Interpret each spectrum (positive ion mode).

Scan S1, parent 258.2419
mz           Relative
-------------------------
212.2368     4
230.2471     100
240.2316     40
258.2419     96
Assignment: Likely formula C15H31NO2 ([M+H]+, ion C15H32NO2+). Confidence 0.95. Eluted at 7.0 min.
Peak assignments: m/z 258.2419 C15H32NO2+ precursor | m/z 240.2316 C15H30NO+ | m/z 230.2471 C14H32NO+

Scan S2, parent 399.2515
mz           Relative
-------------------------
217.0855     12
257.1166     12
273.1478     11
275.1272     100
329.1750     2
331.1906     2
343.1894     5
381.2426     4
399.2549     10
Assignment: Ion formula C25H35O4+; adduct and structure open. Confidence 1.00. Eluted at 8.3 min.
Peak assignments: m/z 399.2549 C25H35O4+ precursor | m/z 343.1894 C21H27O4+ | m/z 275.1272 C16H19O4+ | m/z 273.1478 C17H21O3+ | m/z 257.1166 C16H17O3+ | m/z 217.0855 C13H13O3+

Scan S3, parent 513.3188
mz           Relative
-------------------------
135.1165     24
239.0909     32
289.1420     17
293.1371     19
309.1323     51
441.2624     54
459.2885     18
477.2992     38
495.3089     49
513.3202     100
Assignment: Best ion formula, uncertain: C31H45O6+. Confidence 0.70. Eluted at 7.3 min.
Peak assignments: m/z 513.3202 C31H45O6+ precursor | m/z 495.3089 C31H43O5+ | m/z 477.2992 C31H41O4+ | m/z 459.2885 C31H39O3+ | m/z 441.2624 C27H37O5+ | m/z 309.1323 C16H21O6+ | m/z 293.1371 C16H21O5+ | m/z 289.1420 C17H21O4+ | m/z 239.0909 C12H15O5+ | m/z 135.1165 C10H15+

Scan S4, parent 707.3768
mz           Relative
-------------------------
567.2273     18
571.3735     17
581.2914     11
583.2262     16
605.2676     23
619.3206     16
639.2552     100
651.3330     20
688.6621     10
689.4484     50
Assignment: Not annotated. Eluted at 8.2 min.

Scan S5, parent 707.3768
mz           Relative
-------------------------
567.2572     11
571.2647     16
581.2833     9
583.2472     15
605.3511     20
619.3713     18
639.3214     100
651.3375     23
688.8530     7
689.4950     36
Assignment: No annotation. Eluted at 8.3 min.

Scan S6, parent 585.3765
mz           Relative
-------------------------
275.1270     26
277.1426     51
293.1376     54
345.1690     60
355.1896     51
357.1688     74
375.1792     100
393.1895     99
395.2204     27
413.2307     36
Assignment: Likely formula C35H52O7 ([M+H]+, ion C35H53O7+). Confidence 0.92. Eluted at 7.0 min.
Peak assignments: m/z 413.2307 C25H33O5+ | m/z 395.2204 C25H31O4+ | m/z 393.1895 C21H29O7+ | m/z 375.1792 C21H27O6+ | m/z 357.1688 C21H25O5+ | m/z 355.1896 C22H27O4+ | m/z 345.1690 C20H25O5+ | m/z 293.1376 C16H21O5+ | m/z 277.1426 C16H21O4+ | m/z 275.1270 C16H19O4+

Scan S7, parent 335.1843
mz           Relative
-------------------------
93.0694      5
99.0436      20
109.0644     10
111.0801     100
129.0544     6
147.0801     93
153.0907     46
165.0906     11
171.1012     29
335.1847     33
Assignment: Best ion formula, uncertain: C19H27O5+. Confidence 0.52. Eluted at 7.2 min.
Peak assignments: m/z 335.1847 C19H27O5+ precursor | m/z 171.1012 C9H15O3+ | m/z 165.0906 C10H13O2+ | m/z 153.0907 C9H13O2+ | m/z 147.0801 C10H11O+ | m/z 129.0544 C6H9O3+ | m/z 111.0801 C7H11O+ | m/z 109.0644 C7H9O+ | m/z 99.0436 C5H7O2+ | m/z 93.0694 C7H9+

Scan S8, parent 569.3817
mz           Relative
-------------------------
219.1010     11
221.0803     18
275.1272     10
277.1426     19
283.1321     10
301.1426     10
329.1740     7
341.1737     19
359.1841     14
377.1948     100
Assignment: Likely formula C35H52O6 ([M+H]+, ion C35H53O6+). Confidence 0.97. Eluted at 8.3 min.
Peak assignments: m/z 377.1948 C21H29O6+ | m/z 359.1841 C21H27O5+ | m/z 341.1737 C21H25O4+ | m/z 329.1740 C20H25O4+ | m/z 301.1426 C18H21O4+ | m/z 283.1321 C18H19O3+ | m/z 277.1426 C16H21O4+ | m/z 275.1272 C16H19O4+ | m/z 221.0803 C12H13O4+ | m/z 219.1010 C13H15O3+

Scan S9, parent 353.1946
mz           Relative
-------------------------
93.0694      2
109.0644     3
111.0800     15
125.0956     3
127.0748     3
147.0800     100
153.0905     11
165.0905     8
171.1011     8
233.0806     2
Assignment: Ion formula C19H29O6+; adduct and structure open. Confidence 0.97. Eluted at 7.3 min.
Peak assignments: m/z 171.1011 C9H15O3+ | m/z 165.0905 C10H13O2+ | m/z 153.0905 C9H13O2+ | m/z 147.0800 C10H11O+ | m/z 111.0800 C7H11O+

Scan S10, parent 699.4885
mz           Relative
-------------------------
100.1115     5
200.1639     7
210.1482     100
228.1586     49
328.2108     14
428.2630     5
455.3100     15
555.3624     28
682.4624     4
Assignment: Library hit: Enniatin A; C36H63N3O9; [M+NH4]+; CCC(C)C1C(=O)OC(C(C)C)C(=O)N(C)C(C(C)CC)C(=O)OC(C(C)C)C(=O)N(C)C(C(C)CC)C(=O)OC(C(C)C)C(=O)N1C. A positional isomer or stereoisomer could give the same spectrum. Compound class: Organic acids and derivatives > Peptidomimetics. Eluted at 7.2 min.
Peak assignments: m/z 682.4624 C36H64N3O9+ | m/z 555.3624 C29H51N2O8+ | m/z 455.3100 C24H43N2O6+ | m/z 428.2630 C22H38NO7+ | m/z 328.2108 C17H30NO5+ | m/z 228.1586 C12H22NO3+ | m/z 210.1482 C12H20NO2+ | m/z 200.1639 C11H22NO2+ | m/z 100.1115 C6H14N+

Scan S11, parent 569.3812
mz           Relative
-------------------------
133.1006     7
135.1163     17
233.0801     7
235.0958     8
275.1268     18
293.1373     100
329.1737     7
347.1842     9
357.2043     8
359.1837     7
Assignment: Likely formula C35H52O6 ([M+H]+, ion C35H53O6+). Confidence 0.95. Eluted at 7.6 min.
Peak assignments: m/z 359.1837 C21H27O5+ | m/z 357.2043 C22H29O4+ | m/z 347.1842 C20H27O5+ | m/z 329.1737 C20H25O4+ | m/z 293.1373 C16H21O5+ | m/z 275.1268 C16H19O4+ | m/z 235.0958 C13H15O4+ | m/z 233.0801 C13H13O4+ | m/z 135.1163 C10H15+ | m/z 133.1006 C10H13+

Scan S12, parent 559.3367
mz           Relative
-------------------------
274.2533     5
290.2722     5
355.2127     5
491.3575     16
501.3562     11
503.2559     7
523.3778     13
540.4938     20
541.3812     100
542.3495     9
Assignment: Unknown. Eluted at 7.2 min.

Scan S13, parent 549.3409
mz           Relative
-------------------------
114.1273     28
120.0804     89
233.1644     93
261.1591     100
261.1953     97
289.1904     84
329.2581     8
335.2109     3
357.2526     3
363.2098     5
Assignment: Likely formula C32H44N4O4 ([M+H]+, ion C32H45N4O4+). Confidence 0.94. Eluted at 7.3 min.
Peak assignments: m/z 329.2581 C21H33N2O+ | m/z 289.1904 C17H25N2O2+ | m/z 261.1953 C16H25N2O+ | m/z 261.1591 C15H21N2O2+ | m/z 233.1644 C14H21N2O+ | m/z 120.0804 C8H10N+ | m/z 114.1273 C7H16N+

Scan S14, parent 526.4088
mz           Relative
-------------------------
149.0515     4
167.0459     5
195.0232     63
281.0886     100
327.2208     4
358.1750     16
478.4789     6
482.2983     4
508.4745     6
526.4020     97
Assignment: Unassigned. Eluted at 7.9 min.

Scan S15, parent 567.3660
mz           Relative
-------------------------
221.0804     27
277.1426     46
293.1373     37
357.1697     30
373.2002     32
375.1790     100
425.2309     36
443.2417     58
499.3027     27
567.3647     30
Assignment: Ion formula C35H51O6+; adduct and structure open. Confidence 0.98. Eluted at 8.0 min.
Peak assignments: m/z 567.3647 C35H51O6+ precursor | m/z 499.3027 C30H43O6+ | m/z 443.2417 C26H35O6+ | m/z 425.2309 C26H33O5+ | m/z 375.1790 C21H27O6+ | m/z 373.2002 C22H29O5+ | m/z 357.1697 C21H25O5+ | m/z 293.1373 C16H21O5+ | m/z 277.1426 C16H21O4+ | m/z 221.0804 C12H13O4+

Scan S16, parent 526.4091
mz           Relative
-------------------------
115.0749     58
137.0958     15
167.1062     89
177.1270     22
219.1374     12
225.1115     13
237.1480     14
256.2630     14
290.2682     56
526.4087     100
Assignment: Best ion formula, uncertain: C30H56NO6+. Confidence 0.85. Eluted at 7.5 min.
Peak assignments: m/z 526.4087 C30H56NO6+ precursor | m/z 290.2682 C16H36NO3+ | m/z 256.2630 C16H34NO+ | m/z 237.1480 C14H21O3+ | m/z 225.1115 C12H17O4+ | m/z 219.1374 C14H19O2+ | m/z 177.1270 C12H17O+ | m/z 167.1062 C10H15O2+ | m/z 137.0958 C9H13O+ | m/z 115.0749 C6H11O2+

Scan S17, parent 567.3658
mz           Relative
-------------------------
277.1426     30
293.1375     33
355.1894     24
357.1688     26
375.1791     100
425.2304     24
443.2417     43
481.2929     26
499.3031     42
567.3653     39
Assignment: Ion formula C35H51O6+; adduct and structure open. Confidence 0.96. Eluted at 7.5 min.
Peak assignments: m/z 567.3653 C35H51O6+ precursor | m/z 499.3031 C30H43O6+ | m/z 481.2929 C30H41O5+ | m/z 443.2417 C26H35O6+ | m/z 425.2304 C26H33O5+ | m/z 375.1791 C21H27O6+ | m/z 357.1688 C21H25O5+ | m/z 355.1894 C22H27O4+ | m/z 293.1375 C16H21O5+ | m/z 277.1426 C16H21O4+

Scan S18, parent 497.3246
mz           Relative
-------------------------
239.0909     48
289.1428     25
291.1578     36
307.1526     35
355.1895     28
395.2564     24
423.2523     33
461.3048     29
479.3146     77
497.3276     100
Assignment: Ion formula C31H45O5+; adduct and structure open. Confidence 0.97. Eluted at 8.2 min.
Peak assignments: m/z 497.3276 C31H45O5+ precursor | m/z 479.3146 C31H43O4+ | m/z 461.3048 C31H41O3+ | m/z 423.2523 C27H35O4+ | m/z 395.2564 C26H35O3+ | m/z 355.1895 C22H27O4+ | m/z 307.1526 C17H23O5+ | m/z 291.1578 C17H23O4+ | m/z 289.1428 C17H21O4+ | m/z 239.0909 C12H15O5+

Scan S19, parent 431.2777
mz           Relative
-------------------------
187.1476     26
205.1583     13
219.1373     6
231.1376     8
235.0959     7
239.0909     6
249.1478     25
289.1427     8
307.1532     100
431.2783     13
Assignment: Ion formula C26H39O5+; adduct and structure open. Confidence 0.99. Eluted at 7.3 min.
Peak assignments: m/z 431.2783 C26H39O5+ precursor | m/z 307.1532 C17H23O5+ | m/z 289.1427 C17H21O4+ | m/z 249.1478 C15H21O3+ | m/z 239.0909 C12H15O5+ | m/z 235.0959 C13H15O4+ | m/z 231.1376 C15H19O2+ | m/z 219.1373 C14H19O2+ | m/z 205.1583 C14H21O+ | m/z 187.1476 C14H19+

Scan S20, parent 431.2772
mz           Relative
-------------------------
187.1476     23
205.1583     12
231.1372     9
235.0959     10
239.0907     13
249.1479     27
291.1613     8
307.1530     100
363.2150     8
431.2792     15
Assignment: Ion formula C26H39O5+; adduct and structure open. Confidence 0.99. Eluted at 7.5 min.
Peak assignments: m/z 431.2792 C26H39O5+ precursor | m/z 363.2150 C21H31O5+ | m/z 307.1530 C17H23O5+ | m/z 249.1479 C15H21O3+ | m/z 239.0907 C12H15O5+ | m/z 235.0959 C13H15O4+ | m/z 231.1372 C15H19O2+ | m/z 205.1583 C14H21O+ | m/z 187.1476 C14H19+

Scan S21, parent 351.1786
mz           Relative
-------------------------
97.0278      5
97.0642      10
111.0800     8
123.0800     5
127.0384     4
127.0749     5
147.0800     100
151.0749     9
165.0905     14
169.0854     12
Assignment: Ion formula C19H27O6+; adduct and structure open. Confidence 0.99. Eluted at 7.7 min.
Peak assignments: m/z 169.0854 C9H13O3+ | m/z 165.0905 C10H13O2+ | m/z 151.0749 C9H11O2+ | m/z 147.0800 C10H11O+ | m/z 127.0749 C7H11O2+ | m/z 127.0384 C6H7O3+ | m/z 123.0800 C8H11O+ | m/z 111.0800 C7H11O+ | m/z 97.0642 C6H9O+ | m/z 97.0278 C5H5O2+

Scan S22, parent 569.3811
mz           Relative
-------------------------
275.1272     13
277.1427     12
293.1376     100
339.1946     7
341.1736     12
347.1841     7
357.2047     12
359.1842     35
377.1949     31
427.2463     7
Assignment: Likely formula C35H52O6 ([M+H]+, ion C35H53O6+). Confidence 0.95. Eluted at 7.3 min.
Peak assignments: m/z 427.2463 C26H35O5+ | m/z 377.1949 C21H29O6+ | m/z 359.1842 C21H27O5+ | m/z 357.2047 C22H29O4+ | m/z 347.1841 C20H27O5+ | m/z 341.1736 C21H25O4+ | m/z 339.1946 C22H27O3+ | m/z 293.1376 C16H21O5+ | m/z 277.1427 C16H21O4+ | m/z 275.1272 C16H19O4+

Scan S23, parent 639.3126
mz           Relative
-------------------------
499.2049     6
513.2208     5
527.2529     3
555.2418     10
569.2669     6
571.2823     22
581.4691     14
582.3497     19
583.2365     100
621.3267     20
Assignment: No confident match or formula. Eluted at 8.3 min.

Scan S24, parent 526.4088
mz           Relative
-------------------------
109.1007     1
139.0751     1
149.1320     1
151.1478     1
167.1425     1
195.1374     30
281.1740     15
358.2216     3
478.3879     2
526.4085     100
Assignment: Best ion formula, uncertain: C30H56NO6+. Confidence 0.66. Eluted at 7.9 min.
Peak assignments: m/z 526.4085 C30H56NO6+ precursor | m/z 478.3879 C29H52NO4+ | m/z 358.2216 C18H32NO6+ | m/z 281.1740 C16H25O4+ | m/z 195.1374 C12H19O2+

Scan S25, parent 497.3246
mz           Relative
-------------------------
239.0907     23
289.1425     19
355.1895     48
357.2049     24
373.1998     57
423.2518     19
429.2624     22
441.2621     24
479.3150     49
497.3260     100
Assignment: Ion formula C31H45O5+; adduct and structure open. Confidence 0.94. Eluted at 8.4 min.
Peak assignments: m/z 497.3260 C31H45O5+ precursor | m/z 479.3150 C31H43O4+ | m/z 441.2621 C27H37O5+ | m/z 429.2624 C26H37O5+ | m/z 423.2518 C27H35O4+ | m/z 373.1998 C22H29O5+ | m/z 357.2049 C22H29O4+ | m/z 355.1895 C22H27O4+ | m/z 289.1425 C17H21O4+ | m/z 239.0907 C12H15O5+

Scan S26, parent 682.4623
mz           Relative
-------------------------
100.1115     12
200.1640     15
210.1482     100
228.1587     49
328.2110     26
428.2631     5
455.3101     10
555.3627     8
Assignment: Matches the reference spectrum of Enniatin A. Formula C36H63N3O9, ion [M+H]+, structure CCC(C)C1C(=O)OC(C(C)C)C(=O)N(C)C(C(C)CC)C(=O)OC(C(C)C)C(=O)N(C)C(C(C)CC)C(=O)OC(C(C)C)C(=O)N1C. Regioisomers cannot be ruled out by MS2. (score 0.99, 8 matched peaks). Eluted at 7.0 min.
Peak assignments: m/z 555.3627 C29H51N2O8+ | m/z 455.3101 C24H43N2O6+ | m/z 428.2631 C22H38NO7+ | m/z 328.2110 C17H30NO5+ | m/z 228.1587 C12H22NO3+ | m/z 210.1482 C12H20NO2+ | m/z 200.1640 C11H22NO2+ | m/z 100.1115 C6H14N+

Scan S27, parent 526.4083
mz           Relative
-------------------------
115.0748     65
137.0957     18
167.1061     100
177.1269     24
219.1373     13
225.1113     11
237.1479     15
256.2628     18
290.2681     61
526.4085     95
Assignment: Best ion formula, uncertain: C30H56NO6+. Confidence 0.85. Eluted at 7.6 min.
Peak assignments: m/z 526.4085 C30H56NO6+ precursor | m/z 290.2681 C16H36NO3+ | m/z 256.2628 C16H34NO+ | m/z 237.1479 C14H21O3+ | m/z 225.1113 C12H17O4+ | m/z 219.1373 C14H19O2+ | m/z 177.1269 C12H17O+ | m/z 167.1061 C10H15O2+ | m/z 137.0957 C9H13O+ | m/z 115.0748 C6H11O2+

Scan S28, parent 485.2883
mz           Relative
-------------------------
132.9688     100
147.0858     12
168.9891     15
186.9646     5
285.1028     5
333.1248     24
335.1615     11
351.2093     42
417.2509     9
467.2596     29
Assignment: Unassigned. Eluted at 8.1 min.

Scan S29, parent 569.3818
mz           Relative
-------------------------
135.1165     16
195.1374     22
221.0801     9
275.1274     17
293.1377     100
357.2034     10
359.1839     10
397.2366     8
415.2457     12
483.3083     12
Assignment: Likely formula C35H52O6 ([M+H]+, ion C35H53O6+). Confidence 0.92. Eluted at 8.1 min.
Peak assignments: m/z 483.3083 C30H43O5+ | m/z 415.2457 C25H35O5+ | m/z 397.2366 C25H33O4+ | m/z 359.1839 C21H27O5+ | m/z 357.2034 C22H29O4+ | m/z 293.1377 C16H21O5+ | m/z 275.1274 C16H19O4+ | m/z 221.0801 C12H13O4+ | m/z 195.1374 C12H19O2+ | m/z 135.1165 C10H15+

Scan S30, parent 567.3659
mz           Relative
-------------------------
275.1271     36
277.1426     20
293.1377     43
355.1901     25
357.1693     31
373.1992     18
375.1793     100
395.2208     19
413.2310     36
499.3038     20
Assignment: Ion formula C35H51O6+; adduct and structure open. Confidence 0.96. Eluted at 7.1 min.
Peak assignments: m/z 499.3038 C30H43O6+ | m/z 413.2310 C25H33O5+ | m/z 395.2208 C25H31O4+ | m/z 375.1793 C21H27O6+ | m/z 373.1992 C22H29O5+ | m/z 357.1693 C21H25O5+ | m/z 355.1901 C22H27O4+ | m/z 293.1377 C16H21O5+ | m/z 277.1426 C16H21O4+ | m/z 275.1271 C16H19O4+

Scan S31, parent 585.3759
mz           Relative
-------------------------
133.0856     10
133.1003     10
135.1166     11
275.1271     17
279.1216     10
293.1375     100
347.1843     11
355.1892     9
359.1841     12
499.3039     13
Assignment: Best ion formula, uncertain: C35H53O7+. Confidence 0.78. Eluted at 8.4 min.
Peak assignments: m/z 499.3039 C30H43O6+ | m/z 359.1841 C21H27O5+ | m/z 355.1892 C22H27O4+ | m/z 347.1843 C20H27O5+ | m/z 293.1375 C16H21O5+ | m/z 279.1216 C15H19O5+ | m/z 275.1271 C16H19O4+ | m/z 135.1166 C10H15+ | m/z 133.1003 C10H13+

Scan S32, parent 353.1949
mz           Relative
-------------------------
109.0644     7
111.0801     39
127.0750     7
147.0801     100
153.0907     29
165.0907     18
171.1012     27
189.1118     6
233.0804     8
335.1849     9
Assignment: Ion formula C19H29O6+; adduct and structure open. Confidence 0.97. Eluted at 7.1 min.
Peak assignments: m/z 335.1849 C19H27O5+ | m/z 189.1118 C9H17O4+ | m/z 171.1012 C9H15O3+ | m/z 165.0907 C10H13O2+ | m/z 153.0907 C9H13O2+ | m/z 147.0801 C10H11O+ | m/z 127.0750 C7H11O2+ | m/z 111.0801 C7H11O+ | m/z 109.0644 C7H9O+

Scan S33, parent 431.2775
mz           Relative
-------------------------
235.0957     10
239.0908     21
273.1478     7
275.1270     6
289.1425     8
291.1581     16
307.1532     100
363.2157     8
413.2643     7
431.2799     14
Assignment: Ion formula C26H39O5+; adduct and structure open. Confidence 0.99. Eluted at 8.3 min.
Peak assignments: m/z 431.2799 C26H39O5+ precursor | m/z 363.2157 C21H31O5+ | m/z 307.1532 C17H23O5+ | m/z 291.1581 C17H23O4+ | m/z 289.1425 C17H21O4+ | m/z 275.1270 C16H19O4+ | m/z 273.1478 C17H21O3+ | m/z 239.0908 C12H15O5+ | m/z 235.0957 C13H15O4+

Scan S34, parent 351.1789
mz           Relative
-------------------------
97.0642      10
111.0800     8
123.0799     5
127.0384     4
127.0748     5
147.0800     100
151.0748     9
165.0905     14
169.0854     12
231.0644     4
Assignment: Ion formula C19H27O6+; adduct and structure open. Confidence 0.99. Eluted at 7.8 min.
Peak assignments: m/z 169.0854 C9H13O3+ | m/z 165.0905 C10H13O2+ | m/z 151.0748 C9H11O2+ | m/z 147.0800 C10H11O+ | m/z 127.0748 C7H11O2+ | m/z 123.0799 C8H11O+ | m/z 111.0800 C7H11O+ | m/z 97.0642 C6H9O+

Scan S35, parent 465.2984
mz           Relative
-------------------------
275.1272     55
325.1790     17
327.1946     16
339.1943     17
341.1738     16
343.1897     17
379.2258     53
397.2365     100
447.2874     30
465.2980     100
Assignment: Best ion formula, uncertain: C30H41O4+. Confidence 0.78. Eluted at 8.4 min.
Peak assignments: m/z 465.2980 C30H41O4+ precursor | m/z 447.2874 C30H39O3+ | m/z 397.2365 C25H33O4+ | m/z 379.2258 C25H31O3+ | m/z 343.1897 C21H27O4+ | m/z 341.1738 C21H25O4+ | m/z 339.1943 C22H27O3+ | m/z 327.1946 C21H27O3+ | m/z 325.1790 C21H25O3+ | m/z 275.1272 C16H19O4+

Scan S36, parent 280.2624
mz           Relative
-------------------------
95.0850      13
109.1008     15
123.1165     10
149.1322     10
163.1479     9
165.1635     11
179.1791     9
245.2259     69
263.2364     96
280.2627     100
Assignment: Ion formula C18H34NO+; adduct and structure open. Confidence 1.00. Eluted at 8.5 min.
Peak assignments: m/z 280.2627 C18H34NO+ precursor | m/z 263.2364 C18H31O+ | m/z 245.2259 C18H29+ | m/z 179.1791 C13H23+ | m/z 165.1635 C12H21+ | m/z 163.1479 C12H19+ | m/z 149.1322 C11H17+ | m/z 123.1165 C9H15+ | m/z 109.1008 C8H13+ | m/z 95.0850 C7H11+

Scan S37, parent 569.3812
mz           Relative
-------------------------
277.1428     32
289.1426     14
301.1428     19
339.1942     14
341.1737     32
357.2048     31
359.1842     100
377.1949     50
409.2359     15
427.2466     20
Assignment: Likely formula C35H52O6 ([M+H]+, ion C35H53O6+). Confidence 0.94. Eluted at 7.2 min.
Peak assignments: m/z 427.2466 C26H35O5+ | m/z 409.2359 C26H33O4+ | m/z 377.1949 C21H29O6+ | m/z 359.1842 C21H27O5+ | m/z 357.2048 C22H29O4+ | m/z 341.1737 C21H25O4+ | m/z 339.1942 C22H27O3+ | m/z 301.1428 C18H21O4+ | m/z 289.1426 C17H21O4+ | m/z 277.1428 C16H21O4+

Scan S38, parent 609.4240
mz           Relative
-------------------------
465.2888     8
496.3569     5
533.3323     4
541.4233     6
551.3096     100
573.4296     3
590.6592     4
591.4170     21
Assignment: Unknown. Eluted at 8.5 min.

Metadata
Source given for the study: soil microbial community
Acquired on: LTQ Orbitrap Velos Pro
Preparation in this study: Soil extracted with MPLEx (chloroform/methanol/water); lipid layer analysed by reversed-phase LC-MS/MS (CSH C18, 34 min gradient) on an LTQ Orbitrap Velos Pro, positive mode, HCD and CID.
Time: 30 min after wet-up
Method: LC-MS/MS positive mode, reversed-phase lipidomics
Material: arid grassland soil
Treatment: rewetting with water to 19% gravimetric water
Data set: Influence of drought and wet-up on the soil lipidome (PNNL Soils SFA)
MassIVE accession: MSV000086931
